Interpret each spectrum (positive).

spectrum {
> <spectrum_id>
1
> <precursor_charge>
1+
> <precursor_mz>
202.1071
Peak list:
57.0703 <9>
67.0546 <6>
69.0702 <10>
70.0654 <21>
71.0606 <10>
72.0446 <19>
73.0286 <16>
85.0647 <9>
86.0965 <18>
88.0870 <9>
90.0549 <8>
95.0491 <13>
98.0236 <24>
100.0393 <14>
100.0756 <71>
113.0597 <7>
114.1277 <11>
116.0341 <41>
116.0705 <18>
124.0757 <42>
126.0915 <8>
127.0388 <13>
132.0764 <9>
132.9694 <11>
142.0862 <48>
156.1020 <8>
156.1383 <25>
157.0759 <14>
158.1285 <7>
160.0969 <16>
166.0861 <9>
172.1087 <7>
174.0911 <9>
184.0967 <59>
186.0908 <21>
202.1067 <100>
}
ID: The ion is C9H16NO4+. Estimated probability 1.00. RT 0.5 min.
Assigned peaks: 202.1067 precursor; 184.0967 C9H14NO3+ (loss of H2O); 166.0861 C9H12NO2+ (loss of 2 H2O); 160.0969 C7H14NO3+ (loss of C2H2O); 156.1020 C8H14NO2+ (loss of CH2O2); 142.0862 C7H12NO2+ (loss of C2H4O2); 127.0388 C6H7O3+ (loss of C3H9NO); 126.0915 C7H12NO+ (loss of C2H4O3); 124.0757 C7H10NO+ (loss of C2H6O3); 116.0705 C5H10NO2+ (loss of C4H6O2); 116.0341 C4H6NO3+ (loss of C5H10O); 114.1277 C7H16N+ (loss of C2O4); 113.0597 C6H9O2+ (loss of C3H7NO2); 100.0756 C5H10NO+; 100.0393 C4H6NO2+; 98.0236 C4H4NO2+; 95.0491 C6H7O+; 90.0549 C3H8NO2+; 86.0965 C5H12N+; 85.0647 C5H9O+; 73.0286 C3H5O2+; 72.0446 C3H6NO+; 70.0654 C4H8N+; 69.0702 C5H9+; 67.0546 C5H7+; 57.0703 C4H9+

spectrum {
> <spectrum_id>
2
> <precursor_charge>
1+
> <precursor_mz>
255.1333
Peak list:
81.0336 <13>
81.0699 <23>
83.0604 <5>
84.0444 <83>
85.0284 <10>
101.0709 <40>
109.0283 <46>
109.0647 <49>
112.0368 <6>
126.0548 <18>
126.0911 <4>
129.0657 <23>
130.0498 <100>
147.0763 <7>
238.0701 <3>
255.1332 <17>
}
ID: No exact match. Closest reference: FA 8:2 amide of glutamine ([M+H]+ 269.1496), shifted by -14.0157 (-CH2). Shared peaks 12, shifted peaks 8. Formula C12H18N2O4, [M+H]+. Treat the relationship as a lead only. RT 0.6 min.
Assigned peaks: 255.1332 precursor; 147.0763 C5H11N2O3+; 130.0498 C5H8NO3+; 129.0657 C5H9N2O2+; 126.0911 C7H12NO+; 126.0548 C6H8NO2+; 109.0647 C7H9O+; 109.0283 C6H5O2+; 101.0709 C4H9N2O+; 84.0444 C4H6NO+; 83.0604 C4H7N2+; 81.0699 C6H9+; 81.0336 C5H5O+

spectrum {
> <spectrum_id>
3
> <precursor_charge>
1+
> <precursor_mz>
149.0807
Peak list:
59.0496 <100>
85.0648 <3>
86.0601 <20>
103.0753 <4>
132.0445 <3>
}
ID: Likely formula C6H12O4 ([M+H]+, ion C6H13O4+). Estimated probability 0.97. RT 0.6 min.
Assigned peaks: 103.0753 C5H11O2+ (loss of CH2O2); 59.0496 C3H7O+ (loss of C3H6O3)

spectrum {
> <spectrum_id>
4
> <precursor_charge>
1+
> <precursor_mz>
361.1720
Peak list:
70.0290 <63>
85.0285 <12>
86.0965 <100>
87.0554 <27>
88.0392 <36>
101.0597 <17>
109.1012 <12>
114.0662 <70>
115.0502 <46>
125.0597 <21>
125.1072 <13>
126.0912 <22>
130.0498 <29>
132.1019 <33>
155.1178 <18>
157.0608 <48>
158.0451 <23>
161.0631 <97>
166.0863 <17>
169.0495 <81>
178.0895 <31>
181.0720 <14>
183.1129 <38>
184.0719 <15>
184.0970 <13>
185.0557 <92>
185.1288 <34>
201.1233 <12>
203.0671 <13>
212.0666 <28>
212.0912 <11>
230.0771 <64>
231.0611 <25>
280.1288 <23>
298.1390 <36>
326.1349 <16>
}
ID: Likely formula C14H24N4O7 ([M+H]+, ion C14H25N4O7+). Estimated probability 0.98. RT 0.6 min.
Assigned peaks: 326.1349 C14H20N3O6+ (loss of H2O + NH3); 298.1390 C13H20N3O5+ (loss of CH5NO2); 280.1288 C13H18N3O4+ (loss of CH7NO3); 231.0611 C8H11N2O6+; 230.0771 C8H12N3O5+; 212.0912 C10H14NO4+; 212.0666 C8H10N3O4+; 203.0671 C7H11N2O5+; 201.1233 C9H17N2O3+; 185.1288 C9H17N2O2+; 185.0557 C7H9N2O4+; 184.0970 C9H14NO3+; 184.0719 C7H10N3O3+; 183.1129 C9H15N2O2+; 181.0720 C7H9N4O2+; 169.0495 C8H9O4+; 166.0863 C9H12NO2+; 158.0451 C6H8NO4+; 157.0608 C6H9N2O3+; 155.1178 C8H15N2O+; 132.1019 C6H14NO2+; 130.0498 C5H8NO3+; 126.0912 C7H12NO+; 125.1072 C7H13N2+; 125.0597 C7H9O2+; 115.0502 C4H7N2O2+; 114.0662 C4H8N3O+; 109.1012 C8H13+; 101.0597 C5H9O2+; 88.0392 C3H6NO2+; 87.0554 C3H7N2O+; 86.0965 C5H12N+; 85.0285 C4H5O2+; 70.0290 C3H4NO+

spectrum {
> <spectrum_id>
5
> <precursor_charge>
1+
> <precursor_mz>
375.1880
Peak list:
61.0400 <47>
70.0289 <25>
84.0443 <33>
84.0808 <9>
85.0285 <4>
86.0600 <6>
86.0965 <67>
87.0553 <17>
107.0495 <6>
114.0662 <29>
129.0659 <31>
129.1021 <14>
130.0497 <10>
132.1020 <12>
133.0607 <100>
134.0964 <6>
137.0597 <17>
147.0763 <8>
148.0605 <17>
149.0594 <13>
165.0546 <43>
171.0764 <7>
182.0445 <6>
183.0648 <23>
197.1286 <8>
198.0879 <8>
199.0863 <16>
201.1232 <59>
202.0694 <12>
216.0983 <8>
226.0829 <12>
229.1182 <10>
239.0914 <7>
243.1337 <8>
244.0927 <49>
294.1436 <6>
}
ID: Likely formula C15H26N4O7 ([M+H]+, ion C15H27N4O7+). Estimated probability 0.94. RT 0.6 min.
Assigned peaks: 294.1436 C14H20N3O4+ (loss of CH7NO3); 244.0927 C9H14N3O5+; 243.1337 C11H19N2O4+; 239.0914 C12H15O5+; 229.1182 C10H17N2O4+; 226.0829 C9H12N3O4+; 216.0983 C8H14N3O4+; 202.0694 C6H10N4O4+•; 201.1232 C9H17N2O3+; 199.0863 C12H11N2O+; 198.0879 C8H12N3O3+; 197.1286 C10H17N2O2+; 183.0648 C9H11O4+; 182.0445 C8H8NO4+; 171.0764 C7H11N2O3+; 165.0546 C9H9O3+; 149.0594 C9H9O2+; 148.0605 C5H10NO4+; 147.0763 C5H11N2O3+; 137.0597 C8H9O2+; 134.0964 C9H12N+; 133.0607 C4H9N2O3+; 132.1020 C6H14NO2+; 130.0497 C5H8NO3+; 129.1021 C6H13N2O+; 129.0659 C5H9N2O2+; 114.0662 C4H8N3O+; 107.0495 C7H7O+; 87.0553 C3H7N2O+; 86.0965 C5H12N+; 86.0600 C4H8NO+; 84.0808 C5H10N+; 84.0443 C4H6NO+; 70.0289 C3H4NO+

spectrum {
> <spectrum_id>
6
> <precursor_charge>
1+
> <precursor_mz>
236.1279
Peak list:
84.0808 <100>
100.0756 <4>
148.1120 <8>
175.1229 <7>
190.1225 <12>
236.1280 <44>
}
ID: Likely formula C13H17NO3 ([M+H]+, ion C13H18NO3+). Estimated probability 0.96. RT 0.6 min.
Assigned peaks: 236.1280 precursor; 190.1225 C12H16NO+ (loss of CH2O2); 148.1120 C10H14N+ (loss of C3H4O3); 100.0756 C5H10NO+; 84.0808 C5H10N+

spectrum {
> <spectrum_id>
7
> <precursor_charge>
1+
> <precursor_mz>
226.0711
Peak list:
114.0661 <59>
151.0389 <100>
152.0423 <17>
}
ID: The ion is C10H12NO5+. Likely class: Carboxylic acids and derivatives. Estimated probability 0.99. RT 0.8 min.
Assigned peaks: 151.0389 C8H7O3+ (loss of C2H5NO2)

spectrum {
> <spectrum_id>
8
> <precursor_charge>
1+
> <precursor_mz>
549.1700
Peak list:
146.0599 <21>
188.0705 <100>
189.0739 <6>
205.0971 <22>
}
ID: No confident match or formula. RT 0.8 min.

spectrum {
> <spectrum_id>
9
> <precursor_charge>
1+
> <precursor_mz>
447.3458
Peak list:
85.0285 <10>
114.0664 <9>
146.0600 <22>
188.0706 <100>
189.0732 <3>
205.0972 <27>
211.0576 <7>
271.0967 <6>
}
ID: No confident match or formula. RT 0.9 min.

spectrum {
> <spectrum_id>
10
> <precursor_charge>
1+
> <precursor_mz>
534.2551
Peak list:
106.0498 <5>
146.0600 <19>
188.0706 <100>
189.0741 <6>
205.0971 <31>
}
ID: The ion is C25H36N5O8+. Estimated probability 0.90. RT 1.0 min.
Assigned peaks: 205.0971 C11H13N2O2+; 188.0706 C11H10NO2+; 146.0600 C9H8NO+; 106.0498 C3H8NO3+

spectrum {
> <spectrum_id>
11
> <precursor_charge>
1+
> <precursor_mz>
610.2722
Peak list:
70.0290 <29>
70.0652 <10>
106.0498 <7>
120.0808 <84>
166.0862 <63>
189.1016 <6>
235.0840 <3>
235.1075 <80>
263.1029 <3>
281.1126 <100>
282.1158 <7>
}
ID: The ion is C27H40N5O11+. Estimated probability 0.92. RT 1.1 min.
Assigned peaks: 281.1126 C13H17N2O5+; 235.1075 C12H15N2O3+; 189.1016 C11H13N2O+; 166.0862 C9H12NO2+; 120.0808 C8H10N+; 106.0498 C3H8NO3+; 70.0652 C4H8N+; 70.0290 C3H4NO+

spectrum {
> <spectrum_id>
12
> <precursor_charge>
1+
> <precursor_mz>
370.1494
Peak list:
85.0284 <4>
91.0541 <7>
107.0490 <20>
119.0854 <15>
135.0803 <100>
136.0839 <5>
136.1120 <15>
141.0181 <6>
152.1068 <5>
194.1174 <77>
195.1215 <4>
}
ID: Likely formula C17H23NO8 ([M+H]+, ion C17H24NO8+). Estimated probability 0.96. RT 1.2 min.
Structure candidates for C17H23NO8 [M+H]+, most likely first: CC(=O)NC(C)Cc1ccc(OC2OC(C(=O)O)C(O)C(O)C2O)cc1 (in silico) 20%; not listed 80%
Assigned peaks: 194.1174 C11H16NO2+; 152.1068 C9H14NO+; 141.0181 C6H5O4+; 136.1120 C9H14N+; 135.0803 C9H11O+; 119.0854 C9H11+; 107.0490 C7H7O+; 91.0541 C7H7+; 85.0284 C4H5O2+

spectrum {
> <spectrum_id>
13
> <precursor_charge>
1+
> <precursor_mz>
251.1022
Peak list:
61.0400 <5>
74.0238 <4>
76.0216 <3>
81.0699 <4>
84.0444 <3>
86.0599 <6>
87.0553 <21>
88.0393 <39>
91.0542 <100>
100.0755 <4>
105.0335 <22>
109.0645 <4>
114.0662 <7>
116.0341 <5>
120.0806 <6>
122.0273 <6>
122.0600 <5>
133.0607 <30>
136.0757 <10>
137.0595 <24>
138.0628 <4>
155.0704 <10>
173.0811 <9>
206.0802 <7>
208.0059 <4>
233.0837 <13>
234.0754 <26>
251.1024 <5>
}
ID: Likely formula C12H14N2O4 ([M+H]+, ion C12H15N2O4+). Likely class: Carboxylic acids and derivatives. Estimated probability 0.97. RT 1.2 min.
Structure candidates for C12H14N2O4 [M+H]+, most likely first: 4-amino-4-oxo-2-[(2-phenylacetyl)amino]butanoic acid, NC(=O)CC(NC(=O)Cc1ccccc1)C(=O)O 47%; 2-amino-4-oxo-4-[(2-phenylacetyl)amino]butanoic acid, NC(CC(=O)NC(=O)Cc1ccccc1)C(=O)O 4%; not listed 49%
Assigned peaks: 251.1024 precursor; 234.0754 C12H12NO4+ (loss of NH3); 206.0802 C11H12NO3+ (loss of CH3NO); 173.0811 C8H13O4+ (loss of C4H2N2); 155.0704 C8H11O3+ (loss of C4H4N2O); 137.0595 C8H9O2+; 136.0757 C8H10NO+; 133.0607 C4H9N2O3+; 122.0600 C7H8NO+; 120.0806 C8H10N+; 116.0341 C4H6NO3+; 109.0645 C7H9O+; 105.0335 C7H5O+; 91.0542 C7H7+; 88.0393 C3H6NO2+; 87.0553 C3H7N2O+; 86.0599 C4H8NO+

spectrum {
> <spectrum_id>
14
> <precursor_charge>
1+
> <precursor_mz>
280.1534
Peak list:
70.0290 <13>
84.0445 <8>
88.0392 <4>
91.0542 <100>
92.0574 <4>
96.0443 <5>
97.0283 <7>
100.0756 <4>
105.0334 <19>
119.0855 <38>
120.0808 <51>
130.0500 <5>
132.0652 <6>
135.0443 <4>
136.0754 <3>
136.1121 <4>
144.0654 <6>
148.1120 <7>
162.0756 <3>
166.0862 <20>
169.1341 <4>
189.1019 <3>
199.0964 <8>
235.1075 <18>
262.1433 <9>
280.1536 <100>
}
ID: The ion is C15H22NO4+. Estimated probability 0.92. RT 1.2 min.
Assigned peaks: 280.1536 precursor; 262.1433 C15H20NO3+ (loss of H2O); 199.0964 C10H15O4+ (loss of C5H7N); 166.0862 C9H12NO2+; 148.1120 C10H14N+; 144.0654 C6H10NO3+; 136.1121 C9H14N+; 135.0443 C8H7O2+; 132.0652 C5H10NO3+; 130.0500 C5H8NO3+; 120.0808 C8H10N+; 119.0855 C9H11+; 105.0334 C7H5O+; 97.0283 C5H5O2+; 96.0443 C5H6NO+; 91.0542 C7H7+; 84.0445 C4H6NO+; 70.0290 C3H4NO+

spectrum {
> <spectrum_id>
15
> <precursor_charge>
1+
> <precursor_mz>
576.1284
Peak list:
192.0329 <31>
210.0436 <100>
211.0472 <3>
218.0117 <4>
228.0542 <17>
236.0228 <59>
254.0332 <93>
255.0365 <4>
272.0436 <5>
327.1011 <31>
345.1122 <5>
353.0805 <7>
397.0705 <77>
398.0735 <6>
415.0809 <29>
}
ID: No confident match or formula. RT 1.3 min.

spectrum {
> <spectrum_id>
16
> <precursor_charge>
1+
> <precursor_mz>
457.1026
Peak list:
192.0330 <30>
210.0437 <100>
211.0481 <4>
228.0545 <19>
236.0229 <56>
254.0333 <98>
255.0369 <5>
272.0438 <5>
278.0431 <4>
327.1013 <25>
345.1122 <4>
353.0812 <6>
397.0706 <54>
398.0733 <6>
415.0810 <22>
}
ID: No annotation. RT 1.3 min.

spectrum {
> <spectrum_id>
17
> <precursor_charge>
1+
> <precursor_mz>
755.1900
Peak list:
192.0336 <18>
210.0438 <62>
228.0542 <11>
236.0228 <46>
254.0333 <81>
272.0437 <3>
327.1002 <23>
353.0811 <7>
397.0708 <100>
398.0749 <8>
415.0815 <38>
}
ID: Unassigned. RT 1.3 min.

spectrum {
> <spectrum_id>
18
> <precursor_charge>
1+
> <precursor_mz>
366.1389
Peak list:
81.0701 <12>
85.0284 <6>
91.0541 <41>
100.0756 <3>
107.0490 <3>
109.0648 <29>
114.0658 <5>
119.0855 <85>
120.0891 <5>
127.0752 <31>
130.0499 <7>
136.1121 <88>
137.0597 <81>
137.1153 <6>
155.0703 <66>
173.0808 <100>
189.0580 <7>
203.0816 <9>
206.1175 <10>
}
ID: Ion formula probably C14H24NO10+. Estimated probability 0.77. RT 1.4 min.
Assigned peaks: 206.1175 C12H16NO2+; 173.0808 C8H13O4+; 155.0703 C8H11O3+; 137.0597 C8H9O2+; 127.0752 C7H11O2+; 119.0855 C9H11+; 109.0648 C7H9O+; 91.0541 C7H7+; 85.0284 C4H5O2+; 81.0701 C6H9+

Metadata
Species: Homo sapiens
Mass spectrometer: Q Exactive
Preparation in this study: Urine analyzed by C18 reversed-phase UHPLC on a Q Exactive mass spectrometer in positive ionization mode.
Material: urine
Method: C18 RP-UHPLC positive mode, Q Exactive
Clinical group: type 1 diabetes
Dataset: SEED Grants - - Urine
Repository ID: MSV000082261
